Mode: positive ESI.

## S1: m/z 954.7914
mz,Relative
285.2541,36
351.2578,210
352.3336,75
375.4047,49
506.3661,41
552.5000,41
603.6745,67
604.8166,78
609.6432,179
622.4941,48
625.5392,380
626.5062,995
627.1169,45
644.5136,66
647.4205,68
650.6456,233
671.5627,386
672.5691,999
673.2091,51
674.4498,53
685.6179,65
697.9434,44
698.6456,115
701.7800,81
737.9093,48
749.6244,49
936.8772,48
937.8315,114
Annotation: Composition C63H104NO5+; not identified further. This ion alone may not settle the call. RT = 1653 s.
Peaks:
  m/z 351.2578 C24H33NO+•
  m/z 506.3661 C33H48NO3+
  m/z 552.5000 C34H66NO4+
  m/z 626.5062 C44H66O2+•
  m/z 650.6456 C42H84NO3+
  m/z 671.5627 C43H75O5+
  m/z 672.5691 C43H76O5+•
  m/z 698.6456 C46H84NO3+
  m/z 749.6244 C53H81O2+

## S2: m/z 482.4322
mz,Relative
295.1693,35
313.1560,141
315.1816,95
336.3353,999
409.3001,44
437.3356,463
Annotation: No annotation. RT = 598 s

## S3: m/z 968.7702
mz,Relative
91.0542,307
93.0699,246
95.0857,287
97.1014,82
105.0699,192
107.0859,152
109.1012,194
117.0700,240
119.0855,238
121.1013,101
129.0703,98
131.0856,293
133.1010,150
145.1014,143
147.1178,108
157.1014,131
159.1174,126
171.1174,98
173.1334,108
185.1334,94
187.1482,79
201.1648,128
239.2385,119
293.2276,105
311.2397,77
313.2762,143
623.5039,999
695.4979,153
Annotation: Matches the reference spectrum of TG 60:12: C63H98O6, ion [M+NH4]+. Belongs to triacylglycerol. RT = 1604 s.
Peaks:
  m/z 91.0542 C7H7+
  m/z 93.0699 C7H9+
  m/z 95.0857 C7H11+
  m/z 97.1014 C7H13+
  m/z 105.0699 C8H9+
  m/z 107.0859 C8H11+
  m/z 109.1012 C8H13+
  m/z 117.0700 C9H9+
  m/z 119.0855 C9H11+
  m/z 121.1013 C9H13+
  m/z 129.0703 C10H9+
  m/z 131.0856 C10H11+
  m/z 133.1010 C10H13+
  m/z 145.1014 C11H13+
  m/z 147.1178 C11H15+
  m/z 157.1014 C12H13+
  m/z 159.1174 C12H15+
  m/z 171.1174 C13H15+
  m/z 173.1334 C13H17+
  m/z 185.1334 C14H17+
  m/z 187.1482 C14H19+
  m/z 201.1648 C15H21+
  m/z 293.2276 C22H29+
  m/z 313.2762 C22H35N+•
  m/z 623.5039 C41H67O4+

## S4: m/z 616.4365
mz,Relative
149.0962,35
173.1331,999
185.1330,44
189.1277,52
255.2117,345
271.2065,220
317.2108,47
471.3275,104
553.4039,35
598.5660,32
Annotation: C40H58NO4+; most likely C40H54O4 as [M+NH4]+. No structure assigned. Likely class: Prenol lipids. RT = 876 s.
Peaks:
  m/z 173.1331 C13H17+
  m/z 185.1330 C14H17+
  m/z 189.1277 C13H17O+
  m/z 255.2117 C19H27+
  m/z 271.2065 C19H27O+
  m/z 317.2108 C20H29O3+
  m/z 471.3275 C33H43O2+

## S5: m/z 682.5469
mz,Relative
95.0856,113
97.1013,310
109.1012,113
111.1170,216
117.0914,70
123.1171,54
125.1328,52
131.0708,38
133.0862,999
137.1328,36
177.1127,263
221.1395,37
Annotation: C36H76NO10+; most likely C36H72O10 as [M+NH4]+. No structure assigned. Likely class: Organooxygen compounds. RT = 638 s.
Chance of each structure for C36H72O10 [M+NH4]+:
  CCCCCCCCC=CCCCCCCCCOCCOCCOCCOCCOCCOCCOCCOCCOCCO: 47%
  other: 53%
Peaks:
  m/z 95.0856 C7H11+
  m/z 97.1013 C7H13+
  m/z 109.1012 C8H13+
  m/z 111.1170 C8H15+
  m/z 117.0914 C6H13O2+
  m/z 123.1171 C9H15+
  m/z 125.1328 C9H17+

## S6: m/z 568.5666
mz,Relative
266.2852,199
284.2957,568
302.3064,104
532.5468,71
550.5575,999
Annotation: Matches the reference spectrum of Cer 36:0;O2: C36H73NO3, ion [M+H]+. Sum composition; the individual chains are not resolved. Class: ceramide. RT = 1387 s.
Peaks:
  m/z 266.2852 C18H36N+
  m/z 284.2957 C18H38NO+
  m/z 302.3064 C18H40NO2+
  m/z 532.5468 C36H70NO+
  m/z 550.5575 C36H72NO2+

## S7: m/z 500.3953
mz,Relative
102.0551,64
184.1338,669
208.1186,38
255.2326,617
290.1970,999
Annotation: Ion formula probably C28H54NO6+. RT = 609 s.
Peaks:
  m/z 102.0551 C4H8NO2+
  m/z 184.1338 C10H18NO2+
  m/z 255.2326 C16H31O2+
  m/z 290.1970 C14H28NO5+

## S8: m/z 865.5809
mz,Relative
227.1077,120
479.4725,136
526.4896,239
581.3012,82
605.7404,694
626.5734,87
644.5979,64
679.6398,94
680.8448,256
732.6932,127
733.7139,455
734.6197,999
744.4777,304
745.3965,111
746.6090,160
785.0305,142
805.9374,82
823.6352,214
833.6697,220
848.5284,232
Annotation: Not annotated. RT = 1152 s

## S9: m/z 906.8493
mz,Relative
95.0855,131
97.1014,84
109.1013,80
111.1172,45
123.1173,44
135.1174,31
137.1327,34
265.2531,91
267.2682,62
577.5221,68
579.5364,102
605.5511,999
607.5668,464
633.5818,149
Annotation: [M+NH4]+ of TG 54:1, C57H108O6 (rule-based lipid annotation). RT = 1769 s.
Peaks:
  m/z 95.0855 C7H11+
  m/z 97.1014 C7H13+
  m/z 109.1013 C8H13+
  m/z 111.1172 C8H15+
  m/z 123.1173 C9H15+
  m/z 265.2531 C18H33O+
  m/z 267.2682 C18H35O+
  m/z 577.5221 C37H69O4+
  m/z 579.5364 C37H71O4+
  m/z 605.5511 C39H73O4+
  m/z 607.5668 C39H75O4+
  m/z 633.5818 C41H77O4+

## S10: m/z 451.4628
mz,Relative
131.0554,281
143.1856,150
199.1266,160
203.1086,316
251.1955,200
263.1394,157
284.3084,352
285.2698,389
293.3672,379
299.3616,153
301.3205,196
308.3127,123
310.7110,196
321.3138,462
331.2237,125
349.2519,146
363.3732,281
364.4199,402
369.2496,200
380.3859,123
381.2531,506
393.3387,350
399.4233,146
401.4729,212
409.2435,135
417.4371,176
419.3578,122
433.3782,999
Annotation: Unassigned. RT = 786 s

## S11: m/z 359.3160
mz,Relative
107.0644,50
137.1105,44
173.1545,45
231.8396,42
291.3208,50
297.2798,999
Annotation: Composition C21H43O4+; not identified further. RT = 703 s.
Chance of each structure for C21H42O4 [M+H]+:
  2-(2-hydroxyethoxy)ethyl heptadecanoate, CCCCCCCCCCCCCCCCC(=O)OCCOCCO: 17%
  other: 83%
Peaks:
  m/z 173.1545 C10H21O2+
  m/z 297.2798 C19H37O2+

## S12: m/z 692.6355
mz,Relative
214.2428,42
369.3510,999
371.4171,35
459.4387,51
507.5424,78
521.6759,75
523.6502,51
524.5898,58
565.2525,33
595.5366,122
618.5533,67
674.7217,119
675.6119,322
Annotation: CE 20:3, C47H78O2, [M+NH4]+; cholesteryl ester by its class-specific fragments. Double-bond position and branching are not determined. RT = 1726 s.
Peaks:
  m/z 369.3510 C27H45+

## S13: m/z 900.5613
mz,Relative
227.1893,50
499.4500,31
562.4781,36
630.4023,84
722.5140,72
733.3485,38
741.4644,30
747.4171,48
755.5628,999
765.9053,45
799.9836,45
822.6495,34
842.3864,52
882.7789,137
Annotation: Composition C47H83NO13P+; not identified further. Likely class: Glycerophospholipids. This ion alone may not settle the call. RT = 898 s.
Peaks:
  m/z 630.4023 C36H56NO8+
  m/z 722.5140 C41H73NO7P+

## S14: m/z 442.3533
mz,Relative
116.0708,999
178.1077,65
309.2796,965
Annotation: Ion formula probably C25H48NO5+. RT = 699 s.
Peaks:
  m/z 116.0708 C5H10NO2+
  m/z 178.1077 C7H16NO4+
  m/z 309.2796 C20H37O2+

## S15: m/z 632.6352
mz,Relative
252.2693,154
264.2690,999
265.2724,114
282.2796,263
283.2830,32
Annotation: Composition C42H82NO2+; not identified further. Likely class: Sphingolipids. RT = 1532 s.
Peaks:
  m/z 252.2693 C17H34N+
  m/z 264.2690 C18H34N+
  m/z 282.2796 C18H36NO+

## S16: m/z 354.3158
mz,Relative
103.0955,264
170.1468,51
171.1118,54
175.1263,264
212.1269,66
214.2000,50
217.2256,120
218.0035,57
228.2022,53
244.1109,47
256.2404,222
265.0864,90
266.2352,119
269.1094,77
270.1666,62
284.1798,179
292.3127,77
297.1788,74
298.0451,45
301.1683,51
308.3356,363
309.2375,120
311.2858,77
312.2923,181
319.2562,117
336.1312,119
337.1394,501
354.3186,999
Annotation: No confident match or formula. RT = 1035 s

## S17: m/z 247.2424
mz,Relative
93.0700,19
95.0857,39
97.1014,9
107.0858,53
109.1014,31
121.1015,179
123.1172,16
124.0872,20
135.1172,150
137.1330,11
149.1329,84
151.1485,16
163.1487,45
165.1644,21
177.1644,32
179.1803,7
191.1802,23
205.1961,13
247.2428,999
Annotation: Composition C18H31+; not identified further. RT = 653 s.
Peaks:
  m/z 93.0700 C7H9+
  m/z 95.0857 C7H11+
  m/z 97.1014 C7H13+
  m/z 107.0858 C8H11+
  m/z 109.1014 C8H13+
  m/z 121.1015 C9H13+
  m/z 123.1172 C9H15+
  m/z 135.1172 C10H15+
  m/z 137.1330 C10H17+
  m/z 149.1329 C11H17+
  m/z 151.1485 C11H19+
  m/z 163.1487 C12H19+
  m/z 165.1644 C12H21+
  m/z 177.1644 C13H21+
  m/z 179.1803 C13H23+
  m/z 191.1802 C14H23+
  m/z 205.1961 C15H25+
  m/z 247.2428 C18H31+ (precursor)

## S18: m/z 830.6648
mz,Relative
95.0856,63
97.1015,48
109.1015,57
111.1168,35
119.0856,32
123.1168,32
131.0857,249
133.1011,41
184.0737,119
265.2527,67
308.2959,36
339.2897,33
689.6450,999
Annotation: Composition C47H93NO8P+; not identified further. Likely class: Glycerophospholipids. RT = 1524 s.
Peaks:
  m/z 95.0856 C7H11+
  m/z 97.1015 C7H13+
  m/z 109.1015 C8H13+
  m/z 131.0857 C10H11+
  m/z 133.1011 C10H13+
  m/z 184.0737 C5H15NO4P+
  m/z 265.2527 C18H33O+
  m/z 689.6450 C45H85O4+

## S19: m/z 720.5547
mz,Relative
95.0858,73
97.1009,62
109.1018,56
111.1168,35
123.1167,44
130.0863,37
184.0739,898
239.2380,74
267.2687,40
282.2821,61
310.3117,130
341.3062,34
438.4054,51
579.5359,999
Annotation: Composition C39H79NO8P+; not identified further. Likely class: Glycerophospholipids. RT = 1356 s.
Peaks:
  m/z 95.0858 C7H11+
  m/z 97.1009 C7H13+
  m/z 109.1018 C8H13+
  m/z 123.1167 C9H15+
  m/z 184.0739 C5H15NO4P+
  m/z 239.2380 C16H31O+
  m/z 310.3117 C20H40NO+
  m/z 579.5359 C37H71O4+

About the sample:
Sample origin: Homo sapiens
MS platform: LTQ Orbitrap Velos
Preparation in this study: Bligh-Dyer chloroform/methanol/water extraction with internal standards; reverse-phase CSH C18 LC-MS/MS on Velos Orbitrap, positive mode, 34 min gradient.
Material: cells
Treatment: SARS-CoV-2 infection (USA-WA1/2020)
Strain: HEK293T-ACE2
Project: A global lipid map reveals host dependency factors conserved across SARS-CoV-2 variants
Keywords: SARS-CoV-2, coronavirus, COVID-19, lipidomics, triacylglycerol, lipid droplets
